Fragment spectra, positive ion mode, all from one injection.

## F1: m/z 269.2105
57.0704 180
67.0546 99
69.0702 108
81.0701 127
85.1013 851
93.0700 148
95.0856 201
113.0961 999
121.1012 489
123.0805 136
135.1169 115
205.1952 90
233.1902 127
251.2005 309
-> Ion formula C16H29O3+; adduct and structure open. Confidence 1.00. Eluted at 3.6 min.
Peak assignments: 57.0704 C4H9+; 67.0546 C5H7+; 69.0702 C5H9+; 81.0701 C6H9+; 85.1013 C6H13+; 93.0700 C7H9+; 95.0856 C7H11+; 113.0961 C7H13O+; 123.0805 C8H11O+; 135.1169 C10H15+; 205.1952 C15H25+ (CH2O2 + H2O lost); 233.1902 C16H25O+ (2 H2O lost); 251.2005 C16H27O2+ (H2O lost)

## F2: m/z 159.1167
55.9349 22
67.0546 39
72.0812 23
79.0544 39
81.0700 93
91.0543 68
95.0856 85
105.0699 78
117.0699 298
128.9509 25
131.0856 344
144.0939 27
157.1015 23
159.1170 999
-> Ion formula C12H15+; adduct and structure open. Confidence 1.00. Eluted at 3.6 min.
Peak assignments: 67.0546 C5H7+ (C7H8 lost); 79.0544 C6H7+ (C6H8 lost); 81.0700 C6H9+ (C6H6 lost); 91.0543 C7H7+ (C5H8 lost); 95.0856 C7H11+ (C5H4 lost); 105.0699 C8H9+ (C4H6 lost); 117.0699 C9H9+ (C3H6 lost); 131.0856 C10H11+ (C2H4 lost); 159.1170 C12H15+ precursor

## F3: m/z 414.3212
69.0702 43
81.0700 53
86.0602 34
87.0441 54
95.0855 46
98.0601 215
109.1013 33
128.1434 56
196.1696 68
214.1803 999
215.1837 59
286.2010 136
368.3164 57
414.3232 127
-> Ion formula probably C23H44NO5+. Confidence 0.85. Eluted at 3.6 min.
Peak assignments: 69.0702 C5H9+; 81.0700 C6H9+; 87.0441 C4H7O2+; 95.0855 C7H11+; 98.0601 C5H8NO+; 128.1434 C8H18N+; 196.1696 C12H22NO+; 214.1803 C12H24NO2+; 286.2010 C15H28NO4+; 368.3164 C22H42NO3+ (CH2O2 lost); 414.3232 C23H44NO5+ precursor

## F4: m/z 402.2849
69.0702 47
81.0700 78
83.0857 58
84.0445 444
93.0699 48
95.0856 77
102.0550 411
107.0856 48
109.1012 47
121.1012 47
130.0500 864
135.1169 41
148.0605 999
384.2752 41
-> Ion C21H40NO6+, likely [M+H]+ of C21H39NO6; structure open. Class: Carboxylic acids and derivatives. Confidence 0.98. Eluted at 3.6 min.
Peak assignments: 69.0702 C5H9+; 81.0700 C6H9+; 83.0857 C6H11+; 84.0445 C4H6NO+; 93.0699 C7H9+; 95.0856 C7H11+; 102.0550 C4H8NO2+; 107.0856 C8H11+; 109.1012 C8H13+; 130.0500 C5H8NO3+; 135.1169 C10H15+; 148.0605 C5H10NO4+; 384.2752 C21H38NO5+ (H2O lost)
Chance of each structure for C21H39NO6 [M+H]+: 3-hydroxyhexadecanoyl glutamic acid, CCCCCCCCCCCCCC(O)CC(=O)NC(CCC(=O)O)C(=O)O (in silico), p=0.11; 2-(16-hydroxyhexadecanoylamino)pentanedioic acid, O=C(O)CCC(NC(=O)CCCCCCCCCCCCCCCO)C(=O)O, p=0.09; none of these, p=0.80

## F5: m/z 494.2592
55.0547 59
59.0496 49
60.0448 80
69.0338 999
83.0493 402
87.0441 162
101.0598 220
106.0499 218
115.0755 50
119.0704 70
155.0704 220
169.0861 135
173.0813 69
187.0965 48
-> Ion formula C22H40NO11+; adduct and structure open. Class: Carboxylic acids and derivatives. Confidence 0.99. Eluted at 3.6 min.
Peak assignments: 55.0547 C4H7+; 59.0496 C3H7O+; 69.0338 C4H5O+; 83.0493 C5H7O+; 87.0441 C4H7O2+; 101.0598 C5H9O2+; 115.0755 C6H11O2+; 119.0704 C5H11O3+; 155.0704 C8H11O3+; 169.0861 C9H13O3+; 173.0813 C8H13O4+; 187.0965 C9H15O4+

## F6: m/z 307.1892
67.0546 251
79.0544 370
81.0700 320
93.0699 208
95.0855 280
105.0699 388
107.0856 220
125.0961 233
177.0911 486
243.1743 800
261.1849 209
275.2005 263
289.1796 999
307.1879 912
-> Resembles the [M+H-2H2O]+ spectrum of FA 18:2;O3 (m/z 293.2111); the precursor differs by +O -H2. 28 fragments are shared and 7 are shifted. Ion formula C18H27O4+. Probably CH2 oxidized to a carbonyl; the site is not known. The link is tentative. Eluted at 3.6 min.
Peak assignments: 67.0546 C5H7+; 79.0544 C6H7+; 81.0700 C6H9+; 93.0699 C7H9+; 95.0855 C7H11+; 105.0699 C8H9+; 107.0856 C8H11+; 125.0961 C8H13O+; 177.0911 C11H13O2+; 243.1743 C17H23O+ (CH2O2 + H2O lost); 261.1849 C17H25O2+ (CH2O2 lost); 289.1796 C18H25O3+ (H2O lost); 307.1879 C18H27O4+ precursor

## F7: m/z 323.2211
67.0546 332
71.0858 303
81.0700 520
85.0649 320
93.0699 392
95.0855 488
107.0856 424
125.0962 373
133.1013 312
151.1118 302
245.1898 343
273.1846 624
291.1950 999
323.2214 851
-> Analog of FA 18:3;O; mass difference +27.9949, +CO. (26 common, 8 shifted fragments) Ion C19H31O4+, neutral C19H30O4. The link is tentative. Eluted at 3.6 min.
Peak assignments: 67.0546 C5H7+; 71.0858 C5H11+; 81.0700 C6H9+; 85.0649 C5H9O+; 93.0699 C7H9+; 95.0855 C7H11+; 107.0856 C8H11+; 125.0962 C8H13O+; 133.1013 C10H13+; 151.1118 C10H15O+; 323.2214 C19H31O4+ precursor

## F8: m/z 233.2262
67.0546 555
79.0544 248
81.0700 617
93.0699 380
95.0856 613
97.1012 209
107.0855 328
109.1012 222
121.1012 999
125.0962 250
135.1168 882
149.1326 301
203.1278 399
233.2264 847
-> Ion formula C17H29+; adduct and structure open. Confidence 1.00. Eluted at 3.6 min.
Peak assignments: 67.0546 C5H7+; 79.0544 C6H7+; 81.0700 C6H9+; 93.0699 C7H9+; 95.0856 C7H11+; 97.1012 C7H13+; 107.0855 C8H11+; 109.1012 C8H13+; 135.1168 C10H15+ (C7H14 lost); 149.1326 C11H17+ (C6H12 lost); 233.2264 C17H29+ precursor
Chance of each structure for C17H30O [M+H-H2O]+: heptadeca-7,9,12-trien-6-ol, CCCCC=CCC=CC=CC(O)CCCCC, p=0.08; C=CCCCCCC(O)C=CC=CCCCCC (in silico), p=0.04; none of these, p=0.88

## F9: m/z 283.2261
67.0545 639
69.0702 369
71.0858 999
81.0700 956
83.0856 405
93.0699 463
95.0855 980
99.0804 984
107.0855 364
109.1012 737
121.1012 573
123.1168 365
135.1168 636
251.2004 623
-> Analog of FA 18:3;O; mass difference -12.0000, -C. (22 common, 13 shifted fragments) Formula C17H30O3, [M+H]+. The scaffold is a hypothesis. Eluted at 3.7 min.
Peak assignments: 67.0545 C5H7+; 69.0702 C5H9+; 71.0858 C5H11+; 81.0700 C6H9+; 83.0856 C6H11+; 93.0699 C7H9+; 95.0855 C7H11+; 99.0804 C6H11O+; 107.0855 C8H11+; 109.1012 C8H13+; 123.1168 C9H15+; 135.1168 C10H15+

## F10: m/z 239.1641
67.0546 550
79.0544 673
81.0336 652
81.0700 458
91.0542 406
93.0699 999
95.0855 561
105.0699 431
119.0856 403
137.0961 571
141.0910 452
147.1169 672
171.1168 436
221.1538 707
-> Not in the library, but it fragments like FA 18:3;O offset by -56.0626 = -C4H8. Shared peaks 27, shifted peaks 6. Formula C14H22O3, [M+H]+. Suggests C4H8 fewer (shorter chain). The scaffold is a hypothesis. Eluted at 3.7 min.
Peak assignments: 67.0546 C5H7+; 79.0544 C6H7+; 81.0336 C5H5O+; 81.0700 C6H9+; 91.0542 C7H7+; 93.0699 C7H9+; 95.0855 C7H11+; 105.0699 C8H9+; 119.0856 C9H11+; 137.0961 C9H13O+; 147.1169 C11H15+ (C3H8O3 lost); 171.1168 C13H15+ (CH8O3 lost); 221.1538 C14H21O2+ (H2O lost)

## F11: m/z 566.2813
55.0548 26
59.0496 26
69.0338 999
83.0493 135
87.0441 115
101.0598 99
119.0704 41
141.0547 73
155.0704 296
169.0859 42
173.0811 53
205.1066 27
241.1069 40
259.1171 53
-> Ion C25H44NO13+, likely [M+NH4]+ of C25H40O13; structure open. Class: Carboxylic acids and derivatives. Confidence 0.95. Eluted at 3.7 min.
Peak assignments: 69.0338 C4H5O+; 83.0493 C5H7O+; 87.0441 C4H7O2+; 101.0598 C5H9O2+; 119.0704 C5H11O3+; 141.0547 C7H9O3+; 155.0704 C8H11O3+; 169.0859 C9H13O3+; 173.0811 C8H13O4+; 259.1171 C12H19O6+
Chance of each structure for C25H40O13 [M+NH4]+: COC(=O)CC(C)OC(=O)CC(C)OC(=O)CC(C)OC(=O)CC(C)OC(=O)CC(C)OC(=O)CC(C)O (in silico), p=0.20; none of these, p=0.80

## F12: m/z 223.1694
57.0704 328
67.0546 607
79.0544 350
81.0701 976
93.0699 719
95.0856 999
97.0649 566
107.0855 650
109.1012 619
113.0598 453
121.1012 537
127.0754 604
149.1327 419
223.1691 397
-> Ion formula C14H23O2+; adduct and structure open. Confidence 1.00. Eluted at 3.7 min.
Peak assignments: 57.0704 C4H9+; 67.0546 C5H7+; 79.0544 C6H7+; 81.0701 C6H9+; 93.0699 C7H9+; 95.0856 C7H11+; 97.0649 C6H9O+; 107.0855 C8H11+; 109.1012 C8H13+; 113.0598 C6H9O2+; 127.0754 C7H11O2+ (C7H12 lost); 149.1327 C11H17+ (C3H6O2 lost); 223.1691 C14H23O2+ precursor

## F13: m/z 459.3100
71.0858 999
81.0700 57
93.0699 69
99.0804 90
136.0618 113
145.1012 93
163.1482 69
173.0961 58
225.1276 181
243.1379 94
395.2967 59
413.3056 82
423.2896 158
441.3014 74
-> Ion formula C28H43O5+; adduct and structure open. Confidence 0.99. Eluted at 3.7 min.
Peak assignments: 71.0858 C5H11+; 81.0700 C6H9+; 93.0699 C7H9+; 99.0804 C6H11O+; 145.1012 C11H13+; 163.1482 C12H19+; 173.0961 C12H13O+; 225.1276 C16H17O+; 243.1379 C16H19O2+; 413.3056 C27H41O3+ (CH2O2 lost); 423.2896 C28H39O3+ (2 H2O lost); 441.3014 C28H41O4+ (H2O lost)

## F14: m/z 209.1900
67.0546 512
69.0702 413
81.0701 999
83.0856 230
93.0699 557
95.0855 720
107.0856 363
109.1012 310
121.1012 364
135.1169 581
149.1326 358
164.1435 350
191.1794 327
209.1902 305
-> Ion formula C14H25O+; adduct and structure open. Class: Fatty Acyls. Confidence 1.00. Eluted at 3.8 min.
Peak assignments: 67.0546 C5H7+; 69.0702 C5H9+; 81.0701 C6H9+; 83.0856 C6H11+; 93.0699 C7H9+; 95.0855 C7H11+; 107.0856 C8H11+; 109.1012 C8H13+; 135.1169 C10H15+ (C4H10O lost); 149.1326 C11H17+ (C3H8O lost); 191.1794 C14H23+ (H2O lost); 209.1902 C14H25O+ precursor

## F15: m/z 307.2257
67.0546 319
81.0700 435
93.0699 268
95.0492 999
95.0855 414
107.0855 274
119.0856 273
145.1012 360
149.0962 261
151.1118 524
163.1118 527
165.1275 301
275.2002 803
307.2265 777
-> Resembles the [M+H-H2O]+ spectrum of FA 18:3;O2 (m/z 293.2111); the precursor differs by +CH2. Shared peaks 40, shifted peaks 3. That gives C19H31O3+. Probably one more CH2 (methylated form or homolog); the site is not known. Eluted at 3.8 min.
Peak assignments: 67.0546 C5H7+; 81.0700 C6H9+; 93.0699 C7H9+; 95.0492 C6H7O+; 95.0855 C7H11+; 107.0855 C8H11+; 119.0856 C9H11+; 145.1012 C11H13+; 149.0962 C10H13O+; 151.1118 C10H15O+; 163.1118 C11H15O+; 165.1275 C11H17O+; 275.2002 C18H27O2+ (CH4O lost); 307.2265 C19H31O3+ precursor

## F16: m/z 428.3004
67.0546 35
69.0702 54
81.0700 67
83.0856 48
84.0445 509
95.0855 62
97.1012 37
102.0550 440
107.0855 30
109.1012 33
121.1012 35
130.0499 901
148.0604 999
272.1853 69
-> Ion C23H42NO6+, likely [M+H]+ of C23H41NO6; structure open. Class: Carboxylic acids and derivatives. Confidence 0.94. Eluted at 3.8 min.
Peak assignments: 69.0702 C5H9+; 81.0700 C6H9+; 83.0856 C6H11+; 84.0445 C4H6NO+; 95.0855 C7H11+; 102.0550 C4H8NO2+; 130.0499 C5H8NO3+; 148.0604 C5H10NO4+; 272.1853 C14H26NO4+

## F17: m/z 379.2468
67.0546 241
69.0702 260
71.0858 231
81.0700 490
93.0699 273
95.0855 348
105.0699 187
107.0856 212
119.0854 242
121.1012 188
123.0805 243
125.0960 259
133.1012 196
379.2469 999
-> Ion C22H35O5+, likely [M+H]+ of C22H34O5; structure open. Class: Prenol lipids. Confidence 0.80. Eluted at 3.8 min.
Peak assignments: 67.0546 C5H7+; 69.0702 C5H9+; 71.0858 C5H11+; 81.0700 C6H9+; 93.0699 C7H9+; 95.0855 C7H11+; 105.0699 C8H9+; 107.0856 C8H11+; 119.0854 C9H11+; 123.0805 C8H11O+; 125.0960 C8H13O+; 133.1012 C10H13+; 379.2469 C22H35O5+ precursor

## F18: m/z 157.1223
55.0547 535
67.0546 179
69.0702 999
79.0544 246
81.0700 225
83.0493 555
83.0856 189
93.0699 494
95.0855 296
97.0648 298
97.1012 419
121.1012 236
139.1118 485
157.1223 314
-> Ion formula C9H17O2+; adduct and structure open. Confidence 1.00. Eluted at 3.8 min.
Peak assignments: 55.0547 C4H7+; 67.0546 C5H7+ (C4H10O2 lost); 69.0702 C5H9+ (C4H8O2 lost); 79.0544 C6H7+ (C3H10O2 lost); 81.0700 C6H9+ (C3H8O2 lost); 83.0493 C5H7O+ (C4H10O lost); 83.0856 C6H11+ (C3H6O2 lost); 93.0699 C7H9+ (C2H8O2 lost); 95.0855 C7H11+ (C2H6O2 lost); 97.0648 C6H9O+ (C3H8O lost); 97.1012 C7H13+ (C2H4O2 lost); 139.1118 C9H15O+ (H2O lost); 157.1223 C9H17O2+ precursor

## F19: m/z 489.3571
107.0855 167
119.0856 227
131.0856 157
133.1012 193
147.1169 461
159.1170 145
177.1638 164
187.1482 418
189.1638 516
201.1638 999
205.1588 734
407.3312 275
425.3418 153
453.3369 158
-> Formula C30H48O5, ion [M+H]+. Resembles euscaphic acid (OC1C(O)CC2(C)C(CCC3(C)C2CC=C2C4C(C(=O)O)(CCC(C)C4(C)O)CCC23C)C1(C)C) but not peak for peak; possibly an isomer. The spectrum does not separate it from arjunic acid (CC1(C)CCC2(C(=O)O)CCC3(C)C(=CCC4C5(C)CC(O)C(O)C(C)(C)C5CCC43C)C2C1O). Eluted at 3.8 min.
Peak assignments: 107.0855 C8H11+; 119.0856 C9H11+; 131.0856 C10H11+; 133.1012 C10H13+; 147.1169 C11H15+; 159.1170 C12H15+; 177.1638 C13H21+; 187.1482 C14H19+; 189.1638 C14H21+; 201.1638 C15H21+; 205.1588 C14H21O+; 407.3312 C29H43O+ (CH6O4 lost); 425.3418 C29H45O2+ (CH2O2 + H2O lost); 453.3369 C30H45O3+ (2 H2O lost)

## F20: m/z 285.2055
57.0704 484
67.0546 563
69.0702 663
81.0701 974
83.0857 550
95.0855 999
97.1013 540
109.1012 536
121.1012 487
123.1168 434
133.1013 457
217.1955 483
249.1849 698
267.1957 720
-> Level 3: related to the [M+H]+ ion of Nephromopsic acid, CCCCCCCCCCCCCC1OC(=O)C(C)C1C(=O)O, with -C3H6 (-42.0470 Da). (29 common, 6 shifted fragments) Ion C16H29O4+, neutral C16H28O4. Suggests C3H6 fewer (shorter chain). The link is tentative. Eluted at 3.8 min.
Peak assignments: 57.0704 C4H9+; 67.0546 C5H7+; 69.0702 C5H9+; 81.0701 C6H9+; 83.0857 C6H11+; 95.0855 C7H11+; 97.1013 C7H13+; 109.1012 C8H13+; 123.1168 C9H15+; 133.1013 C10H13+; 249.1849 C16H25O2+ (2 H2O lost); 267.1957 C16H27O3+ (H2O lost)

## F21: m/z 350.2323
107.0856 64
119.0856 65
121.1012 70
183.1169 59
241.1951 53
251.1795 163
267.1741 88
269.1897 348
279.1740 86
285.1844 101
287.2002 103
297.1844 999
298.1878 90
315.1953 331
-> Ion C20H32NO4+, likely [M+NH4]+ of C20H28O4; structure open. Class: Prenol lipids. Confidence 0.98. Eluted at 3.9 min.
Peak assignments: 107.0856 C8H11+; 119.0856 C9H11+; 183.1169 C14H15+; 241.1951 C18H25+; 251.1795 C19H23+ (CH9NO4 lost); 267.1741 C19H23O+ (CH9NO3 lost); 269.1897 C19H25O+ (CH7NO3 lost); 279.1740 C20H23O+ (H9NO3 lost); 285.1844 C19H25O2+ (CH7NO2 lost); 287.2002 C19H27O2+ (CH5NO2 lost); 297.1844 C20H25O2+ (2 H2O + NH3 lost); 315.1953 C20H27O3+ (H2O + NH3 lost)

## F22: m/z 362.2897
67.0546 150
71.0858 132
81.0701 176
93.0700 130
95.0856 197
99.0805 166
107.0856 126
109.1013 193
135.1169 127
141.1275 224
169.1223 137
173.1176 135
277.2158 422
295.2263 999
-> Ion C19H40NO5+, likely [M+NH4]+ of C19H36O5; structure open. Class: Fatty Acyls. Confidence 0.99. Eluted at 3.9 min.
Peak assignments: 67.0546 C5H7+; 71.0858 C5H11+; 81.0701 C6H9+; 93.0700 C7H9+; 95.0856 C7H11+; 99.0805 C6H11O+; 107.0856 C8H11+; 109.1013 C8H13+; 135.1169 C10H15+; 141.1275 C9H17O+; 169.1223 C10H17O2+; 173.1176 C9H17O3+; 277.2158 C18H29O2+ (CH11NO3 lost); 295.2263 C18H31O3+ (CH9NO2 lost)

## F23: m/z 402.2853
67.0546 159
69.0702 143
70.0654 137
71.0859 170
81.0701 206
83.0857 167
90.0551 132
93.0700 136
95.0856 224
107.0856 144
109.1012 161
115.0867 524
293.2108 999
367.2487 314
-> Ion C21H40NO6+, likely [M+NH4]+ of C21H36O6; structure open. Confidence 0.96. Eluted at 3.9 min.
Peak assignments: 67.0546 C5H7+; 69.0702 C5H9+; 71.0859 C5H11+; 81.0701 C6H9+; 83.0857 C6H11+; 93.0700 C7H9+; 95.0856 C7H11+; 107.0856 C8H11+; 109.1012 C8H13+; 293.2108 C18H29O3+; 367.2487 C21H35O5+ (H2O + NH3 lost)

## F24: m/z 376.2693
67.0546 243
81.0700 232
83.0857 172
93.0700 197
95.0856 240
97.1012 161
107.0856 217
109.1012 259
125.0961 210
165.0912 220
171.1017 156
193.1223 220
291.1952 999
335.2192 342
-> Ion C19H38NO6+, likely [M+NH4]+ of C19H34O6; structure open. Class: Fatty Acyls. Confidence 0.97. Eluted at 4.0 min.
Peak assignments: 67.0546 C5H7+; 81.0700 C6H9+; 83.0857 C6H11+; 93.0700 C7H9+; 95.0856 C7H11+; 97.1012 C7H13+; 107.0856 C8H11+; 109.1012 C8H13+; 125.0961 C8H13O+; 165.0912 C10H13O2+; 171.1017 C9H15O3+; 193.1223 C12H17O2+; 291.1952 C18H27O3+ (CH11NO3 lost)

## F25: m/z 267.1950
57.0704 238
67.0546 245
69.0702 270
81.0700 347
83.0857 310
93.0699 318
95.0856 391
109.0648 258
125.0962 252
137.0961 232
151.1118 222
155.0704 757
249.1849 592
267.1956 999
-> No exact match. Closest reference: FA 18:3;O ([M+H]+ 295.2268), shifted by -28.0313 (-C2H4). (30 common, 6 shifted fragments) Ion C16H27O3+, neutral C16H26O3. The formula is firmer than the structure. Eluted at 4.0 min.
Peak assignments: 57.0704 C4H9+; 67.0546 C5H7+; 69.0702 C5H9+; 81.0700 C6H9+; 83.0857 C6H11+; 93.0699 C7H9+; 95.0856 C7H11+; 109.0648 C7H9O+; 125.0962 C8H13O+; 137.0961 C9H13O+; 151.1118 C10H15O+; 249.1849 C16H25O2+ (H2O lost); 267.1956 C16H27O3+ precursor

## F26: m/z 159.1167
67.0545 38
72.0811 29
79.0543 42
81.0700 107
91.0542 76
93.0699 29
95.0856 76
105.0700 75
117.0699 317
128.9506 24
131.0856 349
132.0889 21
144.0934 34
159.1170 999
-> Ion formula C12H15+; adduct and structure open. Confidence 1.00. Eluted at 4.0 min.
Peak assignments: 67.0545 C5H7+ (C7H8 lost); 79.0543 C6H7+ (C6H8 lost); 81.0700 C6H9+ (C6H6 lost); 91.0542 C7H7+ (C5H8 lost); 93.0699 C7H9+ (C5H6 lost); 95.0856 C7H11+ (C5H4 lost); 105.0700 C8H9+ (C4H6 lost); 117.0699 C9H9+ (C3H6 lost); 131.0856 C10H11+ (C2H4 lost); 159.1170 C12H15+ precursor

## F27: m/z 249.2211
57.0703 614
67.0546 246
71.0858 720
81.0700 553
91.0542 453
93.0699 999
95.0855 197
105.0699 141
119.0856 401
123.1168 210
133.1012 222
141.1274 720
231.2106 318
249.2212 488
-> Ion formula C17H29O+; adduct and structure open. Confidence 0.99. Eluted at 4.0 min.
Peak assignments: 57.0703 C4H9+; 67.0546 C5H7+; 71.0858 C5H11+; 81.0700 C6H9+; 91.0542 C7H7+; 93.0699 C7H9+; 95.0855 C7H11+; 105.0699 C8H9+; 119.0856 C9H11+; 123.1168 C9H15+; 133.1012 C10H13+; 141.1274 C9H17O+; 231.2106 C17H27+ (H2O lost); 249.2212 C17H29O+ precursor

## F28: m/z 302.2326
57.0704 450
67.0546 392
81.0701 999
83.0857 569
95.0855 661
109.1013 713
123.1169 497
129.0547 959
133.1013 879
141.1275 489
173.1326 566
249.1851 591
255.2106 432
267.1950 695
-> Ion formula probably C16H32NO4+. Confidence 0.78. Eluted at 4.1 min.
Peak assignments: 57.0704 C4H9+; 67.0546 C5H7+; 81.0701 C6H9+; 83.0857 C6H11+; 95.0855 C7H11+; 109.1013 C8H13+; 123.1169 C9H15+; 129.0547 C6H9O3+; 133.1013 C10H13+; 141.1275 C9H17O+; 173.1326 C13H17+; 249.1851 C16H25O2+ (2 H2O + NH3 lost); 267.1950 C16H27O3+ (H2O + NH3 lost)

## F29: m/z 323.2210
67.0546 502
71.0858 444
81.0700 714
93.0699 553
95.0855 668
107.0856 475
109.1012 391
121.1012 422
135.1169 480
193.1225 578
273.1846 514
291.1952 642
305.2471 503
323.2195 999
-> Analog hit: FA 18:3;O | [M+H]+ | delta +27.9949 | +CO. (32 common, 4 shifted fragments) Likely C19H30O4, observed as [M+H]+. The formula is firmer than the structure. Eluted at 4.1 min.
Peak assignments: 67.0546 C5H7+; 71.0858 C5H11+; 81.0700 C6H9+; 93.0699 C7H9+; 95.0855 C7H11+; 107.0856 C8H11+; 109.1012 C8H13+; 135.1169 C10H15+; 193.1225 C12H17O2+; 323.2195 C19H31O4+ precursor

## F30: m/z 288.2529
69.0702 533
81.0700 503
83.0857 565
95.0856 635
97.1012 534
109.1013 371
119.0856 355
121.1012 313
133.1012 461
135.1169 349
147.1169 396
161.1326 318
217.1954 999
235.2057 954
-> Ion C16H34NO3+, likely [M+NH4]+ of C16H30O3; structure open. Confidence 0.96. Eluted at 4.1 min.
Peak assignments: 69.0702 C5H9+; 81.0700 C6H9+; 83.0857 C6H11+; 95.0856 C7H11+; 97.1012 C7H13+; 109.1013 C8H13+; 119.0856 C9H11+; 133.1012 C10H13+; 135.1169 C10H15+; 147.1169 C11H15+; 217.1954 C16H25+ (H9NO3 lost); 235.2057 C16H27O+ (2 H2O + NH3 lost)

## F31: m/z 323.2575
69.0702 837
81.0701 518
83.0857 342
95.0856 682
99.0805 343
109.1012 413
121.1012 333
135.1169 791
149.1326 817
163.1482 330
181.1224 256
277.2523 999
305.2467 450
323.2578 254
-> Ion C20H35O3+, likely [M+H]+ of C20H34O3; structure open. Class: Prenol lipids. Confidence 0.87. Eluted at 4.1 min.
Peak assignments: 69.0702 C5H9+; 81.0701 C6H9+; 83.0857 C6H11+; 95.0856 C7H11+; 99.0805 C6H11O+; 109.1012 C8H13+; 135.1169 C10H15+; 149.1326 C11H17+; 163.1482 C12H19+; 181.1224 C11H17O2+; 277.2523 C19H33O+ (CH2O2 lost); 305.2467 C20H33O2+ (H2O lost); 323.2578 C20H35O3+ precursor
Chance of each structure for C20H34O3 [M+H]+: Imbricatolic Acid, C=C1CCC2C(C)(C(=O)O)CCCC2(C)C1CCC(C)CCO, p=0.13; none of these, p=0.87

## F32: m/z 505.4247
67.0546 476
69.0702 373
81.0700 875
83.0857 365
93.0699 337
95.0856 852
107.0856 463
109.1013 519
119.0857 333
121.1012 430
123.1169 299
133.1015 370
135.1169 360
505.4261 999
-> Ion formula C32H57O4+; adduct and structure open. Confidence 0.99. Eluted at 4.1 min.
Peak assignments: 67.0546 C5H7+; 69.0702 C5H9+; 81.0700 C6H9+; 83.0857 C6H11+; 93.0699 C7H9+; 95.0856 C7H11+; 107.0856 C8H11+; 109.1013 C8H13+; 119.0857 C9H11+; 123.1169 C9H15+; 133.1015 C10H13+; 135.1169 C10H15+; 505.4261 C32H57O4+ precursor

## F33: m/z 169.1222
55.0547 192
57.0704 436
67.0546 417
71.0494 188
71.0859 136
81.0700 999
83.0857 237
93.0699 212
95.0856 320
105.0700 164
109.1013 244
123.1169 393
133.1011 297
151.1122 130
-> Ion formula C10H17O2+; adduct and structure open. Confidence 1.00. Eluted at 4.1 min.
Peak assignments: 55.0547 C4H7+; 57.0704 C4H9+; 67.0546 C5H7+; 71.0494 C4H7O+ (C6H10O lost); 71.0859 C5H11+ (C5H6O2 lost); 81.0700 C6H9+ (C4H8O2 lost); 83.0857 C6H11+ (C4H6O2 lost); 93.0699 C7H9+ (C3H8O2 lost); 95.0856 C7H11+ (C3H6O2 lost); 105.0700 C8H9+ (C2H8O2 lost); 109.1013 C8H13+ (C2H4O2 lost); 123.1169 C9H15+ (CH2O2 lost); 133.1011 C10H13+ (2 H2O lost); 151.1122 C10H15O+ (H2O lost)

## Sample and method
Source given for the study: environmental samples
Instrument: Q Exactive
Preparation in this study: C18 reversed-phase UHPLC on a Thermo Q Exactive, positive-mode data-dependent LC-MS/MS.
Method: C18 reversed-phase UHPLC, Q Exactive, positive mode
Project: EMP 500 Metabolomics
Tags: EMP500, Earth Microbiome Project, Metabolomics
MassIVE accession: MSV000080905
